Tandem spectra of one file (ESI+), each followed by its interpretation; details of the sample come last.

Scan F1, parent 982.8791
709.614  11% = C47H81O4+
687.626  13% = C45H83O4+
685.612  73% = C45H81O4+
683.597  100% = C45H79O4+
659.597  21% = C43H79O4+
657.581  11% = C43H77O4+
655.566  21% = C43H75O4+
631.565  15% = C41H75O4+
629.550  14% = C41H73O4+
627.533  15% = C41H71O4+
603.534  28% = C39H71O4+
601.519  41% = C39H69O4+
599.502  30% = C39H67O4+
339.290  12% = C21H39O3+
265.252  28% = C18H33O+
263.237  16% = C18H31O+
247.242  11% = C18H31+
175.148  9% = C13H19+
163.148  13% = C12H19+
161.133  10% = C12H17+
151.148  8% = C11H19+
149.133  24% = C11H17+
147.117  10% = C11H15+
137.133  12% = C10H17+
135.117  39% = C10H15+
133.101  13% = C10H13+
123.117  29% = C9H15+
121.101  48% = C9H13+
119.086  11% = C9H11+
111.117  17% = C8H15+
109.101  57% = C8H13+
107.086  19% = C8H11+
105.070  13% = C8H9+
97.101  29% = C7H13+
95.086  78% = C7H11+
93.070  22% = C7H9+
[M+NH4]+ of TG 60:5, C63H112O6 (rule-based lipid annotation). tR 71.7 min.

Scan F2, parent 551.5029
551.501  5% = precursor
298.346  2%
239.236  6% = C16H31O+
221.226  2%
151.148  3%
137.132  9% = C10H17+
123.117  25% = C9H15+
111.117  6% = C8H15+
109.101  61% = C8H13+
97.101  25% = C7H13+
95.086  100% = C7H11+
The ion is C35H67O4+. Likely class: Glycerolipids. Confidence 1.00. tR 70.6 min.

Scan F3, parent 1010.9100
993.912  100% = C65H119NO5+•
992.062  2%
975.894  7%
737.769  8%
715.707  6%
713.699  12%
711.638  19%
709.658  7%
687.681  15% = C50H87+
685.783  7%
683.701  4%
661.685  11% = C45H89O2+
659.711  3%
657.730  2%
655.638  6% = C45H83O2+
629.582  3%
627.537  12% = C41H71O4+
601.629  2%
599.555  9%
The ion is C65H120NO6+. Likely class: Glycerolipids. Confidence 0.94. tR 72.4 min.

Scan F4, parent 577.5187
577.518  100% = precursor
564.505  2%
265.252  19% = C18H33O+
247.241  11% = C18H31+
239.236  15% = C16H31O+
179.180  2%
177.164  2%
165.164  5% = C12H21+
163.148  5% = C12H19+
153.128  3%
151.147  7% = C11H19+
149.132  13% = C11H17+
137.132  9% = C10H17+
135.117  30% = C10H15+
125.132  3%
123.117  25% = C9H15+
121.101  29% = C9H13+
111.117  15% = C8H15+
111.081  3%
109.101  56% = C8H13+
107.085  9% = C8H11+
99.081  2%
97.101  37% = C7H13+
97.065  2%
95.086  85% = C7H11+
93.070  7% = C7H9+
The ion is C37H69O4+. Likely class: Glycerolipids. Confidence 1.00. tR 71.9 min.

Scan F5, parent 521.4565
521.452  14% = precursor
498.961  3%
489.855  2%
409.975  2%
349.104  3%
237.220  5%
219.211  5% = C16H27+
211.203  4%
191.215  3%
183.175  4%
175.145  2%
167.939  2%
165.163  3%
163.147  3%
151.147  3%
149.132  14% = C11H17+
139.111  6% = C9H15O+
137.132  12% = C10H17+
135.117  42% = C10H15+
125.096  5% = C8H13O+
123.117  27% = C9H15+
121.101  50% = C9H13+
111.117  11% = C8H15+
111.080  5% = C7H11O+
109.101  70% = C8H13+
107.086  16% = C8H11+
103.076  2%
102.941  2%
99.080  5% = C6H11O+
97.101  33% = C7H13+
97.065  4%
95.086  100% = C7H11+
93.070  20% = C7H9+
The ion is C33H61O4+. Likely class: Glycerolipids. Confidence 1.00. tR 70.5 min.

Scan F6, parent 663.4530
607.390  6% = C38H56O4P+ (C4H8 lost)
551.328  37% = C34H48O4P+
495.265  100% = C30H40O4P+
439.203  23% = C26H32O4P+
383.140  2% = C22H24O4P+
Neutral formula C42H63O4P ([M+H]+); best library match Tris(2,4-di-tert-butylphenyl)phosphate, SMILES CC(C)(C)c1ccc(OP(=O)(Oc2ccc(C(C)(C)C)cc2C(C)(C)C)Oc2ccc(C(C)(C)C)cc2C(C)(C)C)c(C(C)(C)C)c1. (Organic acids and derivatives / Organic phosphoric acids and derivatives). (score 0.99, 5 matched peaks). tR 71.6 min.

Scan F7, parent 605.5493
605.547  4% = precursor
265.252  3%
247.242  3%
165.164  3%
163.148  4% = C12H19+
153.127  2%
151.148  4%
149.132  12% = C11H17+
139.112  2%
137.132  8% = C10H17+
135.117  27% = C10H15+
125.132  2%
123.117  24% = C9H15+
122.104  2%
121.101  32% = C9H13+
111.117  16% = C8H15+
111.081  3%
110.104  2%
109.101  59% = C8H13+
107.086  14% = C8H11+
99.080  3%
97.101  42% = C7H13+
97.065  3%
96.089  3%
95.086  100% = C7H11+
93.070  17% = C7H9+
91.054  2%
Ion C39H73O4+, likely [M+H-H2O]+ of C39H74O5; structure open. Confidence 0.94. tR 71.4 min.

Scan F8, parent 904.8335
633.580  7% = C41H77O4+
631.564  34% = C41H75O4+
607.564  7% = C39H75O4+
605.549  100% = C39H73O4+
603.534  56% = C39H71O4+
579.534  9% = C37H71O4+
577.519  36% = C37H69O4+
575.502  6% = C37H67O4+
551.500  2%
341.305  4% = C21H41O3+
339.289  7% = C21H39O3+
313.273  6% = C19H37O3+
293.283  3%
267.268  3%
265.252  19% = C18H33O+
247.241  5% = C18H31+
239.237  5% = C16H31O+
184.073  5%
165.163  3%
163.148  4%
151.148  4% = C11H19+
149.132  5% = C11H17+
137.132  5% = C10H17+
135.117  12% = C10H15+
123.117  11% = C9H15+
121.101  11% = C9H13+
111.117  6% = C8H15+
109.101  16% = C8H13+
107.086  3%
97.101  11% = C7H13+
95.086  23% = C7H11+
93.070  3%
Lipid: TG 54:2 (C57H106O6, [M+NH4]+). Sum composition; the individual chains are not resolved. tR 71.6 min.

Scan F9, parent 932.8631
687.625  8%
661.616  7%
659.596  64% = C43H79O4+
633.581  100% = C41H77O4+
631.565  29% = C41H75O4+
605.550  69% = C39H73O4+
603.534  8% = C39H71O4+
577.518  52% = C37H69O4+
551.504  2%
549.487  17% = C35H65O4+
349.346  5% = C24H45O+
321.315  10% = C22H41O+
313.272  2%
293.283  10% = C20H37O+
275.273  2%
265.252  18% = C18H33O+
247.241  4%
239.236  7% = C16H31O+
165.164  3%
163.147  3%
151.148  3%
149.133  4% = C11H17+
137.132  6% = C10H17+
135.117  12% = C10H15+
125.132  2%
123.117  11% = C9H15+
121.101  10% = C9H13+
111.117  9% = C8H15+
109.101  22% = C8H13+
107.085  4%
97.101  16% = C7H13+
95.086  31% = C7H11+
93.070  3%
[M+NH4]+ of TG 56:2, C59H110O6 (rule-based lipid annotation). tR 72.0 min.

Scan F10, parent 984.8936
713.644  7% = C47H85O4+
711.631  3%
687.628  17% = C45H83O4+
685.612  100% = C45H81O4+
659.595  5% = C43H79O4+
657.580  10% = C43H77O4+
631.565  7% = C41H75O4+
629.549  5% = C41H73O4+
603.534  47% = C39H71O4+
601.518  17% = C39H69O4+
575.504  9% = C37H67O4+
349.346  4% = C24H45O+
347.330  6% = C24H43O+
339.288  5% = C21H39O3+
329.320  2%
265.252  22% = C18H33O+
263.237  4% = C18H31O+
247.242  7% = C18H31+
175.148  2%
165.163  3%
163.148  4% = C12H19+
151.148  4% = C11H19+
149.132  9% = C11H17+
137.132  5% = C10H17+
135.117  16% = C10H15+
123.117  13% = C9H15+
121.101  18% = C9H13+
111.117  6% = C8H15+
109.101  20% = C8H13+
107.086  6% = C8H11+
97.101  13% = C7H13+
95.086  26% = C7H11+
93.070  5% = C7H9+
[M+NH4]+ of TG 60:4, C63H114O6 (rule-based lipid annotation). tR 72.1 min.

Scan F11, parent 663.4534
551.328  20% = C34H48O4P+
495.265  100% = C30H40O4P+
439.203  37% = C26H32O4P+
383.141  6% = C22H24O4P+
123.117  3%
109.101  7%
97.101  5%
95.086  11%
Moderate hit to Tris(2,4-di-tert-butylphenyl)phosphate, CC(C)(C)c1ccc(OP(=O)(Oc2ccc(C(C)(C)C)cc2C(C)(C)C)Oc2ccc(C(C)(C)C)cc2C(C)(C)C)c(C(C)(C)C)c1; C42H63O4P as [M+H]+. The formula is firmer than the structure. (Organic phosphoric acids and derivatives). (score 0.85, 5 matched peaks). tR 72.8 min.

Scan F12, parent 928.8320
655.565  29% = C43H75O4+
631.566  23% = C41H75O4+
629.550  100% = C41H73O4+
627.534  70% = C41H71O4+
605.550  68% = C39H73O4+
603.535  38% = C39H71O4+
601.518  19% = C39H69O4+
579.533  15% = C37H71O4+
577.518  21% = C37H69O4+
341.305  12% = C21H41O3+
339.289  24% = C21H39O3+
313.273  7% = C19H37O3+
289.252  19% = C20H33O+
271.241  11% = C20H31+
265.253  26% = C18H33O+
247.242  9% = C18H31+
177.163  6% = C13H21+
163.148  16% = C12H19+
161.132  8% = C12H17+
151.148  7% = C11H19+
149.133  14% = C11H17+
137.132  9% = C10H17+
135.117  26% = C10H15+
133.101  9% = C10H13+
131.086  8% = C10H11+
123.117  20% = C9H15+
121.101  35% = C9H13+
119.086  9% = C9H11+
111.117  12% = C8H15+
109.101  42% = C8H13+
107.086  15% = C8H11+
105.070  10% = C8H9+
97.101  24% = C7H13+
95.086  57% = C7H11+
93.070  19% = C7H9+
91.054  8% = C7H7+
[M+NH4]+ of TG 56:4, C59H106O6 (rule-based lipid annotation). tR 71.1 min.

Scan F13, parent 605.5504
605.543  6% = precursor
293.284  4%
247.243  2%
165.164  3%
163.147  5% = C12H19+
153.127  2%
151.148  5% = C11H19+
149.132  13% = C11H17+
137.133  11% = C10H17+
135.117  27% = C10H15+
123.117  23% = C9H15+
121.101  25% = C9H13+
111.117  15% = C8H15+
111.080  3%
109.101  65% = C8H13+
107.086  10% = C8H11+
99.080  3%
97.101  48% = C7H13+
97.064  2%
95.086  100% = C7H11+
93.070  16% = C7H9+
Ion C39H73O4+, likely [M+H-H2O]+ of C39H74O5; structure open. Likely class: Glycerolipids. Confidence 0.93. tR 72.5 min.

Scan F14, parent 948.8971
703.663  13% = C46H87O4+
689.642  19% = C45H85O4+
677.643  23% = C44H85O4+
675.628  100% = C44H83O4+
663.626  22% = C43H83O4+
661.613  19% = C43H81O4+
649.612  66% = C42H81O4+
647.597  12% = C42H79O4+
635.599  9% = C41H79O4+
621.587  4%
619.562  3%
605.559  3%
593.541  4%
591.534  13% = C38H71O4+
577.518  41% = C37H69O4+
565.517  8% = C36H69O4+
563.501  42% = C36H67O4+
551.503  10% = C35H67O4+
549.488  20% = C35H65O4+
537.489  4% = C34H65O4+
313.272  4%
265.253  13% = C18H33O+
247.242  5% = C18H31+
239.236  11% = C16H31O+
184.073  6%
165.164  4%
151.149  6% = C11H19+
149.132  4% = C11H17+
137.132  11% = C10H17+
135.117  12% = C10H15+
123.117  22% = C9H15+
121.101  12% = C9H13+
111.117  11% = C8H15+
109.101  28% = C8H13+
97.101  18% = C7H13+
95.086  37% = C7H11+
triacylglycerol; TG 57:1; C60H114O6; [M+NH4]+. tR 73.0 min.

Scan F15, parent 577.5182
577.519  100% = precursor
313.274  3%
265.252  25% = C18H33O+
247.242  13% = C18H31+
239.237  17% = C16H31O+
221.226  3%
179.179  2%
177.164  3%
165.164  7% = C12H21+
163.148  6% = C12H19+
153.127  3%
151.148  9% = C11H19+
149.132  17% = C11H17+
139.112  4% = C9H15O+
137.133  13% = C10H17+
135.117  34% = C10H15+
125.132  4% = C9H17+
125.096  2%
123.117  29% = C9H15+
121.101  31% = C9H13+
111.117  18% = C8H15+
111.081  4% = C7H11O+
109.101  61% = C8H13+
107.086  10% = C8H11+
99.081  3%
97.101  39% = C7H13+
97.065  2%
95.086  86% = C7H11+
93.070  10% = C7H9+
The ion is C37H69O4+. Confidence 1.00. tR 70.9 min.

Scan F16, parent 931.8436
633.575  8% = C36H77N2O6+
632.565  16%
631.554  17% = C40H73NO4+•
630.551  10%
606.550  7%
604.522  8%
341.295  7% = C23H37N2+
340.294  7%
266.256  11%
265.255  12%
191.179  7% = C14H23+
184.073  30% = C9H12O4+•
163.148  12% = C12H19+
149.133  20% = C11H17+
137.132  14% = C10H17+
136.120  20%
135.117  41% = C10H15+
124.120  12%
123.117  34% = C9H15+
122.104  24%
121.101  62% = C9H13+
119.086  7% = C9H11+
111.117  16% = C8H15+
110.104  23%
109.101  73% = C8H13+
108.089  13%
107.085  26% = C8H11+
105.070  11% = C8H9+
98.105  11%
97.101  40% = C7H13+
97.065  9% = C6H9O+
96.089  33%
95.086  100% = C7H11+
94.073  14%
93.070  38% = C7H9+
91.054  8% = C7H7+
Best ion formula, uncertain: C58H111N2O6+. Another ion of the same compound would help confirm this. Confidence 0.71. tR 71.0 min.

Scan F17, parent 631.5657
631.565  100% = precursor
293.284  20% = C20H37O+
275.272  8% = C20H35+
265.253  24% = C18H33O+
247.242  11% = C18H31+
239.237  2%
205.195  4% = C15H25+
193.195  2%
191.179  3%
179.178  3%
177.163  5% = C13H21+
167.144  3%
165.164  6% = C12H21+
163.148  10% = C12H19+
153.128  5% = C10H17O+
151.148  8% = C11H19+
149.132  24% = C11H17+
141.128  2%
139.112  5% = C9H15O+
137.133  11% = C10H17+
135.117  51% = C10H15+
125.133  5% = C9H17+
125.096  4% = C8H13O+
123.117  28% = C9H15+
121.101  49% = C9H13+
113.096  3%
111.117  29% = C8H15+
111.081  4% = C7H11O+
109.101  61% = C8H13+
107.086  15% = C8H11+
99.081  4% = C6H11O+
97.101  54% = C7H13+
97.065  3%
95.086  88% = C7H11+
93.070  17% = C7H9+
91.054  2%
Best ion formula, uncertain: C41H75O4+. tR 72.4 min.

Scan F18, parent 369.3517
369.351  100% = precursor
327.078  4%
287.273  6% = C21H35+ (C6H10 lost)
273.258  6% = C20H33+ (C7H12 lost)
259.242  10% = C19H31+
257.226  7% = C19H29+
247.242  4% = C18H31+
243.210  9% = C18H27+
233.226  6% = C17H29+
229.195  5% = C17H25+
219.210  4% = C16H27+
217.195  4% = C16H25+
215.179  9% = C16H23+
205.195  3% = C15H25+
203.179  6% = C15H23+
201.163  4% = C15H21+
193.195  3% = C14H25+
189.164  7% = C14H21+
177.163  3% = C13H21+
175.148  10% = C13H19+
163.148  5% = C12H19+
161.132  22% = C12H17+
151.148  2% = C11H19+
149.132  11% = C11H17+
147.117  24% = C11H15+
137.133  3% = C10H17+
135.117  18% = C10H15+
133.101  5% = C10H13+
123.117  8% = C9H15+
121.101  6% = C9H13+
119.086  3% = C9H11+
111.117  4% = C8H15+
109.101  14% = C8H13+
107.086  4% = C8H11+
97.101  4% = C7H13+
95.086  10% = C7H11+
The ion is C27H45+. Confidence 1.00. tR 72.1 min.

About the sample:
Organism: Homo sapiens
Acquired on: LTQ Orbitrap Velos
Study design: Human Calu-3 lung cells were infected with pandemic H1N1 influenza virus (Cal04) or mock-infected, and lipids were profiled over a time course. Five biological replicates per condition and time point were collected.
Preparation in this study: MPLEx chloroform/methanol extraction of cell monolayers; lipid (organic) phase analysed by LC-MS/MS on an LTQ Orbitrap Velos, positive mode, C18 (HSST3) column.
Material: cultured lung cells, lipid extract
Method: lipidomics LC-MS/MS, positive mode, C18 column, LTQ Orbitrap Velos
Strain: Calu-3
Treatment: mock infection
Extract: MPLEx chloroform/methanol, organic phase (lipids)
Time: 36 h
Project: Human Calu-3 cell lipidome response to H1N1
